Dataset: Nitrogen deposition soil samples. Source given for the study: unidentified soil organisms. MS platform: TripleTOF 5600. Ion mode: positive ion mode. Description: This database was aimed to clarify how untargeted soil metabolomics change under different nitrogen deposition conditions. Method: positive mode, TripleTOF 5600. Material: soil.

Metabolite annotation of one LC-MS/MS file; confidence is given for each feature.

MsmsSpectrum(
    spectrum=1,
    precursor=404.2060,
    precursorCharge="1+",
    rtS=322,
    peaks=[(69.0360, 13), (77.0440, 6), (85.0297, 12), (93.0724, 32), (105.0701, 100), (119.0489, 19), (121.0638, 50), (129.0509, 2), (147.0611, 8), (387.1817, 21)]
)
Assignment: Composition C22H30NO6+; not identified further. Estimated probability 1.00.
Annotated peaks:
387.1817 C22H27O6+
121.0638 C8H9O+
119.0489 C8H7O+
105.0701 C8H9+
85.0297 C4H5O2+

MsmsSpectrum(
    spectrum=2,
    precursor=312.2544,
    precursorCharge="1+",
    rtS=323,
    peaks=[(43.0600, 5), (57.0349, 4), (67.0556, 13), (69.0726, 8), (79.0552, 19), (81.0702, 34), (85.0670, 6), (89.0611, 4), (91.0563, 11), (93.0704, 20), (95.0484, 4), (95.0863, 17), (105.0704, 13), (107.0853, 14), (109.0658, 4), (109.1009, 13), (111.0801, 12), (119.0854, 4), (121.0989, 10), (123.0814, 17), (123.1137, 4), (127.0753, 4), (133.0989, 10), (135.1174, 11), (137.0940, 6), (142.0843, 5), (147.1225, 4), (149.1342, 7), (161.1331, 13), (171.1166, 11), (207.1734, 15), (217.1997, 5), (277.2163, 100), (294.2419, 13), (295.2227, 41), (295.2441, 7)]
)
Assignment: Composition C18H34NO3+; not identified further. Estimated probability 1.00.
Annotated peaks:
294.2419 C18H32NO2+
277.2163 C18H29O2+
207.1734 C14H23O+
171.1166 C13H15+
161.1331 C12H17+
149.1342 C11H17+
135.1174 C10H15+
123.0814 C8H11O+
111.0801 C7H11O+
109.1009 C8H13+
107.0853 C8H11+
105.0704 C8H9+
95.0863 C7H11+
95.0484 C6H7O+
93.0704 C7H9+
81.0702 C6H9+
79.0552 C6H7+
67.0556 C5H7+

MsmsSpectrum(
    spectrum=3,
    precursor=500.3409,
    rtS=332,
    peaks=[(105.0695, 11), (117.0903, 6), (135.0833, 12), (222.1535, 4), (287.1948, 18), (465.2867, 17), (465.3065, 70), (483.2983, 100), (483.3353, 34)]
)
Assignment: Not annotated.

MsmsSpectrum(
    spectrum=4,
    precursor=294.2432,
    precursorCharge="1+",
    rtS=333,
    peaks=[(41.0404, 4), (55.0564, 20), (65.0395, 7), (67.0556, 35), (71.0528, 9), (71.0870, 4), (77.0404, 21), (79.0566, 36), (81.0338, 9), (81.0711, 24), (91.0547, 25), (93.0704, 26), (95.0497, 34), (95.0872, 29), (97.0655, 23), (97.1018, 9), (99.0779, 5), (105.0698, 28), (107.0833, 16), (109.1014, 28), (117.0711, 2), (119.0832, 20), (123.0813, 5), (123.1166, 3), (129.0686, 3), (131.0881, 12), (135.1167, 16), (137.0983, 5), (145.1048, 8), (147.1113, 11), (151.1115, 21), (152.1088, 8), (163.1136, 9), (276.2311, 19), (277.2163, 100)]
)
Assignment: Composition C18H32NO2+; not identified further. Estimated probability 0.99.
Annotated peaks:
277.2163 C18H29O2+
276.2311 C18H30NO+
163.1136 C11H15O+
152.1088 C9H14NO+
151.1115 C10H15O+
135.1167 C10H15+
123.0813 C8H11O+
109.1014 C8H13+
105.0698 C8H9+
97.1018 C7H13+
97.0655 C6H9O+
95.0497 C6H7O+
93.0704 C7H9+
91.0547 C7H7+
81.0711 C6H9+
81.0338 C5H5O+
67.0556 C5H7+
65.0395 C5H5+

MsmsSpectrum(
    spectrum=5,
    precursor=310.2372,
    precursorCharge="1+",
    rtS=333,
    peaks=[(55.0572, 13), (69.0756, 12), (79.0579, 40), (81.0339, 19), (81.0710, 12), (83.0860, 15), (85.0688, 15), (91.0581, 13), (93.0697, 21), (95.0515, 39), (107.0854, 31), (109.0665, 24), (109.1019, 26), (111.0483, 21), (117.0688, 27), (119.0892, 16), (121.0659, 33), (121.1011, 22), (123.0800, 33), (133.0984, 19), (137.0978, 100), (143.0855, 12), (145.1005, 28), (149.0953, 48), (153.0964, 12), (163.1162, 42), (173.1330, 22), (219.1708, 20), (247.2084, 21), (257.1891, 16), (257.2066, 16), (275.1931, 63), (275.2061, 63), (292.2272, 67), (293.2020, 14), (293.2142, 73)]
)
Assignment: Composition C18H32NO3+; not identified further. Estimated probability 0.99.
Annotated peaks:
293.2142 C18H29O3+
292.2272 C18H30NO2+
257.1891 C18H25O+
247.2084 C17H27O+
149.0953 C10H13O+
145.1005 C11H13+
143.0855 C11H11+
137.0978 C9H13O+
123.0800 C8H11O+
121.1011 C9H13+
121.0659 C8H9O+
117.0688 C9H9+
109.1019 C8H13+
109.0665 C7H9O+
107.0854 C8H11+
93.0697 C7H9+
83.0860 C6H11+
81.0710 C6H9+
81.0339 C5H5O+

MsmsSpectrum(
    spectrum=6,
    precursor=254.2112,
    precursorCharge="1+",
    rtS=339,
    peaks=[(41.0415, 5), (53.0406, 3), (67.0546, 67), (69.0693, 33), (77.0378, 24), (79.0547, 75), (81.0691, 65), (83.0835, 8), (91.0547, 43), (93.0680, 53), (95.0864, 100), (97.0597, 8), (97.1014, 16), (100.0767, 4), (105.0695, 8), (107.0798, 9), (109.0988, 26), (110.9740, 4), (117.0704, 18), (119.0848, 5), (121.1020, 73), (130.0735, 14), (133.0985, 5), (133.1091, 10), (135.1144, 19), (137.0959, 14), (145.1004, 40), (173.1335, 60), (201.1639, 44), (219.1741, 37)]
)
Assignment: Composition C15H28NO2+; not identified further. Estimated probability 0.99.
Annotated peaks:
219.1741 C15H23O+
201.1639 C15H21+
173.1335 C13H17+
137.0959 C9H13O+
121.1020 C9H13+
119.0848 C9H11+
117.0704 C9H9+
105.0695 C8H9+
100.0767 C5H10NO+
97.1014 C7H13+
95.0864 C7H11+
91.0547 C7H7+
81.0691 C6H9+
79.0547 C6H7+
77.0378 C6H5+
69.0693 C5H9+
67.0546 C5H7+

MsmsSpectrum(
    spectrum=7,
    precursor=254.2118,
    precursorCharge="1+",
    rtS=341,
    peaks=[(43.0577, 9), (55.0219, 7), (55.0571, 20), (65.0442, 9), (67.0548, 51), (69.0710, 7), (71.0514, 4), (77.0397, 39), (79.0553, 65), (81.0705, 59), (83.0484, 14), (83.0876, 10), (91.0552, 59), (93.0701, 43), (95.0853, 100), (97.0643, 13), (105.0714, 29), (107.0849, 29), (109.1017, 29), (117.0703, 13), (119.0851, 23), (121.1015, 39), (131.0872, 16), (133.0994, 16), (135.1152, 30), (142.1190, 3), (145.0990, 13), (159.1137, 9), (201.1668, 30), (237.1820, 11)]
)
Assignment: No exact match. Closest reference: rosiptor, C=C1CCC2C(CN)C(C3(C)CCC(O)CC3CO)CCC12C ([M+H]+ 322.2741), shifted by -68.0626 (-C5H8). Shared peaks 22, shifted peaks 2. That gives C15H27NO2 ([M+H]+). Probably a prenyl unit removed; the site is not known. The formula is firmer than the structure.
Annotated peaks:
131.0872 C10H11+
121.1015 C9H13+
119.0851 C9H11+
117.0703 C9H9+
109.1017 C8H13+
107.0849 C8H11+
105.0714 C8H9+
97.0643 C6H9O+
95.0853 C7H11+
93.0701 C7H9+
91.0552 C7H7+
83.0484 C5H7O+
81.0705 C6H9+
79.0553 C6H7+
77.0397 C6H5+
69.0710 C5H9+
67.0548 C5H7+

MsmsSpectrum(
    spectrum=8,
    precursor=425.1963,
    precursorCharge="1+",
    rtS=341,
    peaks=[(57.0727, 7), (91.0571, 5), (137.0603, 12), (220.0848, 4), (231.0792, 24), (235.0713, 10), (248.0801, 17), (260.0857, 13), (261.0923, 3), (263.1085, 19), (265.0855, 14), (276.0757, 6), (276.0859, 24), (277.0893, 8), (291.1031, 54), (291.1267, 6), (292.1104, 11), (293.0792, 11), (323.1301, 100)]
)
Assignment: Composition C25H29O6+; not identified further. Estimated probability 0.97.
Annotated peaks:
323.1301 C20H19O4+
293.0792 C18H13O4+
291.1031 C19H15O3+
265.0855 C17H13O3+
263.1085 C18H15O2+
231.0792 C17H11O+
137.0603 C8H9O2+

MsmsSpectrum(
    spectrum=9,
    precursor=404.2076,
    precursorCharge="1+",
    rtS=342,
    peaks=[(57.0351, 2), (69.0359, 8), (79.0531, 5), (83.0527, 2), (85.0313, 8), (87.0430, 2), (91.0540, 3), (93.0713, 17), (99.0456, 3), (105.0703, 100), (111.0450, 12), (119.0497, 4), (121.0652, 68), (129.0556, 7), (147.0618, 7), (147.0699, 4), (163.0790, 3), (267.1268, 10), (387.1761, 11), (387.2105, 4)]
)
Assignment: Composition C22H30NO6+; not identified further. Estimated probability 1.00.
Annotated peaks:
129.0556 C6H9O3+
121.0652 C8H9O+
119.0497 C8H7O+
111.0450 C6H7O2+
105.0703 C8H9+
93.0713 C7H9+
79.0531 C6H7+

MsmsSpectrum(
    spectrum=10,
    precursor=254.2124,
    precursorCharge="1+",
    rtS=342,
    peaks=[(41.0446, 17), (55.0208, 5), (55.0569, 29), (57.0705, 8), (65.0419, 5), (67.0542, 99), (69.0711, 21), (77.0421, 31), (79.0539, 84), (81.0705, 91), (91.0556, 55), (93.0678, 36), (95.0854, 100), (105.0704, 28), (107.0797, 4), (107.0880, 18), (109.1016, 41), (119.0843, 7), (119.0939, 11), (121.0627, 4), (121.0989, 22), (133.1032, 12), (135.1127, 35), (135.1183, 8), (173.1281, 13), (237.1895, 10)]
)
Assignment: Composition C15H28NO2+; not identified further. Estimated probability 0.99.
Annotated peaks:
135.1183 C10H15+
119.0843 C9H11+
109.1016 C8H13+
105.0704 C8H9+
95.0854 C7H11+
91.0556 C7H7+
81.0705 C6H9+
79.0539 C6H7+
69.0711 C5H9+
67.0542 C5H7+
57.0705 C4H9+

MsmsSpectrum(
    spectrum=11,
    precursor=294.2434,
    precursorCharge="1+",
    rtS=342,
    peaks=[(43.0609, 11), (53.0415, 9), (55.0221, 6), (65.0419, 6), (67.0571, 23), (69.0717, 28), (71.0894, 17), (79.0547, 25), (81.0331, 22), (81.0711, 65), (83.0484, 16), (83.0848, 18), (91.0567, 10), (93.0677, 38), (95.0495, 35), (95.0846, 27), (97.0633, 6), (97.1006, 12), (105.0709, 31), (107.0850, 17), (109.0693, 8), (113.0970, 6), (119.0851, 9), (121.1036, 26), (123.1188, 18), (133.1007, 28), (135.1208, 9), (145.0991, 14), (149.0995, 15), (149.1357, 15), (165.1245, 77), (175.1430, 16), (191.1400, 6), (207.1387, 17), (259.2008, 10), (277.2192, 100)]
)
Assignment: Composition C18H32NO2+; not identified further. Estimated probability 0.99.
Annotated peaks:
277.2192 C18H29O2+
207.1387 C13H19O2+
133.1007 C10H13+
119.0851 C9H11+
113.0970 C7H13O+
107.0850 C8H11+
105.0709 C8H9+
97.1006 C7H13+
95.0846 C7H11+
95.0495 C6H7O+
83.0848 C6H11+
83.0484 C5H7O+
81.0711 C6H9+
81.0331 C5H5O+
79.0547 C6H7+

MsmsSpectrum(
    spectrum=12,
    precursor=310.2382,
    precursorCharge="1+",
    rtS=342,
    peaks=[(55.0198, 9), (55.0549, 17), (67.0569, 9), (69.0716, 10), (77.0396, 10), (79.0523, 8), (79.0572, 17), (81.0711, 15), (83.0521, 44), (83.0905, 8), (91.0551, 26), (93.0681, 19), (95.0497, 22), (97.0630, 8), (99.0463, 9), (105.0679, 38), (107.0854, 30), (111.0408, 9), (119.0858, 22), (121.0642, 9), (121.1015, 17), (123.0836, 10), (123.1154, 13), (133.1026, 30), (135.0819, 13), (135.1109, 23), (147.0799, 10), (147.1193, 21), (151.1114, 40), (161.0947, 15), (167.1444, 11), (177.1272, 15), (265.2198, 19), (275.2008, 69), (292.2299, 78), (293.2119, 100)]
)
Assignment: Composition C18H32NO3+; not identified further. Estimated probability 0.99.
Annotated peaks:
293.2119 C18H29O3+
292.2299 C18H30NO2+
275.2008 C18H27O2+
177.1272 C12H17O+
167.1444 C11H19O+
151.1114 C10H15O+
147.0799 C10H11O+
135.0819 C9H11O+
133.1026 C10H13+
121.1015 C9H13+
121.0642 C8H9O+
119.0858 C9H11+
107.0854 C8H11+
95.0497 C6H7O+
91.0551 C7H7+
81.0711 C6H9+
77.0396 C6H5+
55.0549 C4H7+

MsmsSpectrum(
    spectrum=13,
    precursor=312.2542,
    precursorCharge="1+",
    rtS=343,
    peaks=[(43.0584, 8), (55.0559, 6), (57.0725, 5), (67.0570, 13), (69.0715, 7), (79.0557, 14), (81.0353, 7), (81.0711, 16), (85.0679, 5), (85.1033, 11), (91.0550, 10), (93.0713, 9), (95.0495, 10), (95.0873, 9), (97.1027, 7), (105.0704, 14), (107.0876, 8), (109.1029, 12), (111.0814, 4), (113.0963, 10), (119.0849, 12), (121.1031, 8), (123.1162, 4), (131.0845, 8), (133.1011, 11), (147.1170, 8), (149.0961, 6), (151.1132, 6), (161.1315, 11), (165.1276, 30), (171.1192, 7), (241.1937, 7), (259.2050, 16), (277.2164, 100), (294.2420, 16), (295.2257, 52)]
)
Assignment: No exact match. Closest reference: 5-(1,2,4a,5-tetramethyl-7-oxo-3,4,8,8a-tetrahydro-2H-naphthalen-1-yl)-3-methylpentanoic acid, CC1=CC(=O)CC2C1(C)CCC(C)C2(C)CCC(C)CC(=O)O ([M+NH4]+ 338.2690), shifted by -26.0157 (-C2H2). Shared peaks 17, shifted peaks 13. Formula C18H30O3, [M+NH4]+. The scaffold is a hypothesis.
Annotated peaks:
295.2257 C18H31O3+
277.2164 C18H29O2+
259.2050 C18H27O+
165.1276 C11H17O+
161.1315 C12H17+
151.1132 C10H15O+
147.1170 C11H15+
133.1011 C10H13+
123.1162 C9H15+
119.0849 C9H11+
111.0814 C7H11O+
105.0704 C8H9+
97.1027 C7H13+
93.0713 C7H9+
91.0550 C7H7+
81.0711 C6H9+
79.0557 C6H7+
69.0715 C5H9+

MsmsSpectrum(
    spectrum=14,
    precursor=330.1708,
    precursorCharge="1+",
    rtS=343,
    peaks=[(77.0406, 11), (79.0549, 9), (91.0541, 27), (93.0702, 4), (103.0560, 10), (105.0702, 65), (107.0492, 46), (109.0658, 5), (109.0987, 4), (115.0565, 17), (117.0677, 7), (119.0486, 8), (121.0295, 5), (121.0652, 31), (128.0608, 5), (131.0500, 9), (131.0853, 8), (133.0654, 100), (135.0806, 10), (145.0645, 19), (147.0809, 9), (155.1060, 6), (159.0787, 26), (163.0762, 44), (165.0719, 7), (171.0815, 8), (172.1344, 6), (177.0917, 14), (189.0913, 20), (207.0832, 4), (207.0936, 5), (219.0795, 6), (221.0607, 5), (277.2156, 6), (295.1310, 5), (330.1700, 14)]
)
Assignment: Composition C19H24NO4+; not identified further. Class: Benzene and substituted derivatives. Estimated probability 1.00.
Annotated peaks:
330.1700 C19H24NO4+ precursor
295.1310 C19H19O3+
219.0795 C16H11O+
189.0913 C12H13O2+
177.0917 C11H13O2+
172.1344 C9H18NO2+
171.0815 C12H11O+
163.0762 C10H11O2+
155.1060 C9H15O2+
147.0809 C10H11O+
145.0645 C10H9O+
135.0806 C9H11O+
133.0654 C9H9O+
131.0853 C10H11+
131.0500 C9H7O+
121.0652 C8H9O+
121.0295 C7H5O2+
119.0486 C8H7O+
109.0658 C7H9O+
107.0492 C7H7O+
105.0702 C8H9+
93.0702 C7H9+
91.0541 C7H7+
79.0549 C6H7+

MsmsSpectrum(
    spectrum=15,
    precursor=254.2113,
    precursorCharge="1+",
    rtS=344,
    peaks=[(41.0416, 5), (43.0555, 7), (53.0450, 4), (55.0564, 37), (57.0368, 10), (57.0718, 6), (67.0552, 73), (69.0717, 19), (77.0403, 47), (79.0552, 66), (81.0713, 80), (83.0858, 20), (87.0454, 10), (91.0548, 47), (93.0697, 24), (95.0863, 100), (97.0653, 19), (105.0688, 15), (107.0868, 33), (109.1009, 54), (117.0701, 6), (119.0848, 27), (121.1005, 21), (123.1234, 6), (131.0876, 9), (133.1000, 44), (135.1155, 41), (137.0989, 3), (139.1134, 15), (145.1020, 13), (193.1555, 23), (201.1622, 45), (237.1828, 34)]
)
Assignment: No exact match. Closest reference: rosiptor, C=C1CCC2C(CN)C(C3(C)CCC(O)CC3CO)CCC12C ([M+H]+ 322.2741), shifted by -68.0626 (-C5H8). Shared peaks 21, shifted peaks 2. That gives C15H27NO2 ([M+H]+). Likely change: a prenyl unit removed. The link is tentative.
Annotated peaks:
133.1000 C10H13+
121.1005 C9H13+
119.0848 C9H11+
117.0701 C9H9+
109.1009 C8H13+
107.0868 C8H11+
105.0688 C8H9+
97.0653 C6H9O+
95.0863 C7H11+
93.0697 C7H9+
91.0548 C7H7+
83.0858 C6H11+
81.0713 C6H9+
79.0552 C6H7+
67.0552 C5H7+

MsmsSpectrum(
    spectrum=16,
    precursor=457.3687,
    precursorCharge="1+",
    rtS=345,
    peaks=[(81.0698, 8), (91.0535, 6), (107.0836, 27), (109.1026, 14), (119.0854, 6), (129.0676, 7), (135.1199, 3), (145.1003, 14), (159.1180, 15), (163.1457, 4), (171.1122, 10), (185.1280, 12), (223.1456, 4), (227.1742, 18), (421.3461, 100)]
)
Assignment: Composition C30H49O3+; not identified further. Estimated probability 0.96.
Candidates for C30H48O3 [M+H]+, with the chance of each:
Lucidadiol, CC(=CCCC(C)C1CCC2(C)C3=C(CCC12C)C1(C)CCC(O)C(C)(C)C1CC3=O)CO 34%
2h-ganoderic aldehyde a, CC(=CCCC(C)C1CCC2(C)C3=C(C(=O)CC12C)C1(C)CCC(O)C(C)(C)C1CC3)CO 6%
something else 60%
Annotated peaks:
421.3461 C30H45O+
159.1180 C12H15+
145.1003 C11H13+
119.0854 C9H11+
109.1026 C8H13+
91.0535 C7H7+
81.0698 C6H9+

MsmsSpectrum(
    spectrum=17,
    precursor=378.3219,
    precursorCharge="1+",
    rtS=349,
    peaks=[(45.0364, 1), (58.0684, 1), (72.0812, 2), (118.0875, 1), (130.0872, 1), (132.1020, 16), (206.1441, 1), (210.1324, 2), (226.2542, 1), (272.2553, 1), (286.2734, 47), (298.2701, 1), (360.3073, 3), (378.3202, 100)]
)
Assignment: Composition C20H44NO5+; not identified further. Estimated probability 0.97.
Candidates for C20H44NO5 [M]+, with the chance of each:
CCCCCCCCCCCC[N+](CCO)(CC(O)CO)CC(O)CO (in silico) 20%
something else 80%
Annotated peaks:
378.3202 C20H44NO5+ precursor
286.2734 C17H36NO2+
132.1020 C6H14NO2+
72.0812 C4H10N+

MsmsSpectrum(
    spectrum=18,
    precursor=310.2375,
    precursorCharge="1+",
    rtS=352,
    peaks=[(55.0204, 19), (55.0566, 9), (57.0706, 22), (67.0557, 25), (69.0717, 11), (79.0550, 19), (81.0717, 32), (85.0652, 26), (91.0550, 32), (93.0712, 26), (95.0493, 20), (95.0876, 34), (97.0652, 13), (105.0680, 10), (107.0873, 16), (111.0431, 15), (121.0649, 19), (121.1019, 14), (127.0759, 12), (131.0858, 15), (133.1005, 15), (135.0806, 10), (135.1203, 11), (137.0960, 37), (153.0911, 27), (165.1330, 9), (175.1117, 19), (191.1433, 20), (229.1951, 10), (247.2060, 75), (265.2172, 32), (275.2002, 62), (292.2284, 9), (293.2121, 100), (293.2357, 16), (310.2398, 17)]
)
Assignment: Composition C18H32NO3+; not identified further. Estimated probability 0.99.
Annotated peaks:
310.2398 C18H32NO3+ precursor
293.2121 C18H29O3+
292.2284 C18H30NO2+
275.2002 C18H27O2+
265.2172 C17H29O2+
247.2060 C17H27O+
229.1951 C17H25+
191.1433 C13H19O+
153.0911 C9H13O2+
137.0960 C9H13O+
135.0806 C9H11O+
133.1005 C10H13+
131.0858 C10H11+
127.0759 C7H11O2+
121.1019 C9H13+
121.0649 C8H9O+
111.0431 C6H7O2+
97.0652 C6H9O+
95.0493 C6H7O+
93.0712 C7H9+
91.0550 C7H7+
85.0652 C5H9O+
79.0550 C6H7+
67.0557 C5H7+
57.0706 C4H9+
